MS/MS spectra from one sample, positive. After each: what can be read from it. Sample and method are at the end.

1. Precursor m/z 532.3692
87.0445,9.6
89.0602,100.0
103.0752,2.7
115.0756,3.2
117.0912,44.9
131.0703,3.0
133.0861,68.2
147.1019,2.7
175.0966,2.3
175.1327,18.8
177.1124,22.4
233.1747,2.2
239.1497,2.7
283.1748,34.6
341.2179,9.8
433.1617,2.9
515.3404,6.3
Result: Likely formula C24H50O11 ([M+NH4]+, ion C24H54NO11+). Likely class: Organooxygen compounds. (p = 0.99). It comes off at 5.7 min.
Candidates for C24H50O11 [M+NH4]+, with the chance of each: CC(CO)OCC(C)OCC(C)OCC(C)OCCOCCOCCOCCOCCOCCO (in silico) 16%; none of these 84%
Assigned peaks: 87.0445 C4H7O2+; 89.0602 C4H9O2+; 117.0912 C6H13O2+; 175.1327 C9H19O3+; 177.1124 C8H17O4+; 341.2179 C15H33O8+

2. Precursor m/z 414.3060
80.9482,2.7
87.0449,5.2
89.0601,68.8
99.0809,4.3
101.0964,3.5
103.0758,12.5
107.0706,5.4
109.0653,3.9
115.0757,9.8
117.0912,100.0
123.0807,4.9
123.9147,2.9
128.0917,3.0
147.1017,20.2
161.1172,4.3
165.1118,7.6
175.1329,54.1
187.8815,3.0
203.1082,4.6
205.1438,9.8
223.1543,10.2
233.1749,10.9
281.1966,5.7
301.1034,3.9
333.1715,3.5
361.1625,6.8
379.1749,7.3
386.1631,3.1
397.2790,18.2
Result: Likely formula C19H40O8 ([M+NH4]+, ion C19H44NO8+). (p = 0.97). It comes off at 5.8 min.
Candidates for C19H40O8 [M+NH4]+, with the chance of each: CC(CO)OCC(C)OCC(C)OCC(C)OCC(C)OCCOCCO (in silico) 12%; COCC(O)COC(C)COC(C)COC(C)COC(C)COC(C)CO 5%; OCCCOCCCOCCCOCCCOCCCOCCOCCO (in silico) 3%; none of these 80%
Assigned peaks: 87.0449 C4H7O2+; 89.0601 C4H9O2+; 99.0809 C6H11O+; 103.0758 C5H11O2+; 107.0706 C4H11O3+; 115.0757 C6H11O2+; 117.0912 C6H13O2+; 123.0807 C8H11O+; 147.1017 C7H15O3+; 161.1172 C8H17O3+; 165.1118 C7H17O4+; 175.1329 C9H19O3+; 205.1438 C10H21O4+; 223.1543 C10H23O5+; 281.1966 C13H29O6+

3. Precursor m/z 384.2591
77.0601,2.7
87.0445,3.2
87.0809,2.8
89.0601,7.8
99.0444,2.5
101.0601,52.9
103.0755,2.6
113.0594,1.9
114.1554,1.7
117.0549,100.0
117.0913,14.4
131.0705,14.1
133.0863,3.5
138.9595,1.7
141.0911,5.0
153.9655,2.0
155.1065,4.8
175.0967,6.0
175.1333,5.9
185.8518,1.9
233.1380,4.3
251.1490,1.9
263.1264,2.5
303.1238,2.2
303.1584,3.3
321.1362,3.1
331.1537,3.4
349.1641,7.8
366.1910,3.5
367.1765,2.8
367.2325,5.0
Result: Likely formula C17H34O8 ([M+NH4]+, ion C17H38NO8+). Likely class: Carboxylic acids and derivatives. (p = 0.97). It comes off at 5.8 min.
Assigned peaks: 89.0601 C4H9O2+; 101.0601 C5H9O2+; 117.0549 C5H9O3+; 117.0913 C6H13O2+; 131.0705 C6H11O3+; 141.0911 C8H13O2+; 155.1065 C9H15O2+; 175.0967 C8H15O4+; 175.1333 C9H19O3+; 367.2325 C17H35O8+ (loss of NH3)

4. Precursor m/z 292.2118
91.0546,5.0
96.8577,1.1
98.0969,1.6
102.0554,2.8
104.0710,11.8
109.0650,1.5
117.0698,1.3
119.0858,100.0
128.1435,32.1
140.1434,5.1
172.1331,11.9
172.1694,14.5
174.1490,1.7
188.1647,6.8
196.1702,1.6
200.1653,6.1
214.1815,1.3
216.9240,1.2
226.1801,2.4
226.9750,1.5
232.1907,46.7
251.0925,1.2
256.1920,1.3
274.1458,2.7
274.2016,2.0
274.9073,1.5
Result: Tentative composition C14H30NO5+. (p = 0.88). It comes off at 5.9 min.
Assigned peaks: 91.0546 C7H7+; 104.0710 C4H10NO2+; 119.0858 C9H11+; 128.1435 C8H18N+; 140.1434 C9H18N+; 172.1331 C9H18NO2+; 172.1694 C10H22NO+; 188.1647 C10H22NO2+; 200.1653 C11H22NO2+ (loss of C3H8O3); 232.1907 C12H26NO3+ (loss of C2H4O2)

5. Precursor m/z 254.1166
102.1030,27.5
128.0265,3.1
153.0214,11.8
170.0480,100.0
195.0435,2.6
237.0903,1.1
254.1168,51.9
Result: C11H16ClN5, seen as [M+H]+. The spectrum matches Proguanil, CC(C)N=C(N)N=C(N)Nc1ccc(Cl)cc1 (MSI level 2). Belongs to Organic nitrogen compounds / Organonitrogen compounds. It comes off at 5.9 min.
Assigned peaks: 102.1030 C4H12N3+; 128.0265 C6H7ClN+ (piece *Nc1ccc(Cl)cc1); 153.0214 C7H6ClN2+; 170.0480 C7H9ClN3+ (piece *N=C(N)Nc1ccc(Cl)cc1); 195.0435 C8H8ClN4+ (loss of C3H9N); 237.0903 C11H14ClN4+ (loss of NH3); 254.1168 C11H17ClN5+ (precursor)

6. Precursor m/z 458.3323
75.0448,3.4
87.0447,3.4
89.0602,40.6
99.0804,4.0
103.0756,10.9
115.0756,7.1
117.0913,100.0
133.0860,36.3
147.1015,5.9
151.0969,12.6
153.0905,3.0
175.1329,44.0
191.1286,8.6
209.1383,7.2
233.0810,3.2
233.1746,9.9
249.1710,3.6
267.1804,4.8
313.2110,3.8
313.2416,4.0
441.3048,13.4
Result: Likely formula C21H44O9 ([M+NH4]+, ion C21H48NO9+). (p = 0.96). It comes off at 5.9 min.
Candidates for C21H44O9 [M+NH4]+, with the chance of each: CC(CO)OCC(C)OCC(C)OCC(C)OCC(C)OCCOCCOCCO (in silico) 4%; CC(CO)OCC(C)OCC(C)OCC(C)OCC(C)OCC(C)OCC(O)CO 3%; OCCCOCCCOCCCOCCCOCCCOCCCOCC(O)CO (in silico) 3%; none of these 90%
Assigned peaks: 89.0602 C4H9O2+; 99.0804 C6H11O+; 103.0756 C5H11O2+; 115.0756 C6H11O2+; 117.0913 C6H13O2+; 147.1015 C7H15O3+; 151.0969 C6H15O4+; 175.1329 C9H19O3+; 191.1286 C9H19O4+; 209.1383 C9H21O5+; 233.1746 C12H25O4+; 267.1804 C12H27O6+

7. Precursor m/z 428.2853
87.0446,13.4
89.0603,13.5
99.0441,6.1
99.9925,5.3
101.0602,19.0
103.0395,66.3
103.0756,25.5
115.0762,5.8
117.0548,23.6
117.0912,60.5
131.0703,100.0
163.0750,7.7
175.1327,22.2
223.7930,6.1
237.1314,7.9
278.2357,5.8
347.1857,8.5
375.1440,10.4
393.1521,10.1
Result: Likely formula C19H38O9 ([M+NH4]+, ion C19H42NO9+). Likely class: Carboxylic acids and derivatives. (p = 0.92). It comes off at 6.0 min.
Assigned peaks: 87.0446 C4H7O2+; 89.0603 C4H9O2+; 99.0441 C5H7O2+; 101.0602 C5H9O2+; 103.0395 C4H7O3+; 103.0756 C5H11O2+; 115.0762 C6H11O2+; 117.0548 C5H9O3+; 117.0912 C6H13O2+; 131.0703 C6H11O3+; 163.0750 C10H11O2+; 175.1327 C9H19O3+

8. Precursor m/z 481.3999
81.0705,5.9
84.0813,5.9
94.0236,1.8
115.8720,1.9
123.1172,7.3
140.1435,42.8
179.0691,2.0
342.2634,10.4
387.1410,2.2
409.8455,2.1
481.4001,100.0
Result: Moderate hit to Bis(2,2,6,6-tetramethyl-4-piperidyl)sebacate, C(CCCCCCCC(=O)OC1CC(C)(C)NC(C)(C)C1)C(=O)OC1CC(C)(C)NC(C)(C)C1; C28H52N2O4 as [M+H]+. The formula is firmer than the structure. Class: Lipids and lipid-like molecules > Fatty Acyls. It comes off at 6.0 min.
Assigned peaks: 81.0705 C6H9+; 84.0813 C5H10N+; 123.1172 C9H15+; 140.1435 C9H18N+; 481.4001 C28H53N2O4+ (precursor)

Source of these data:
Source given for the study: environmental samples
Acquired on: Q Exactive
Preparation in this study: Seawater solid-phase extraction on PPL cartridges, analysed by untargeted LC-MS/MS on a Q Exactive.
Extract: PPL solid-phase extraction
Material: coastal sea water DOM
Data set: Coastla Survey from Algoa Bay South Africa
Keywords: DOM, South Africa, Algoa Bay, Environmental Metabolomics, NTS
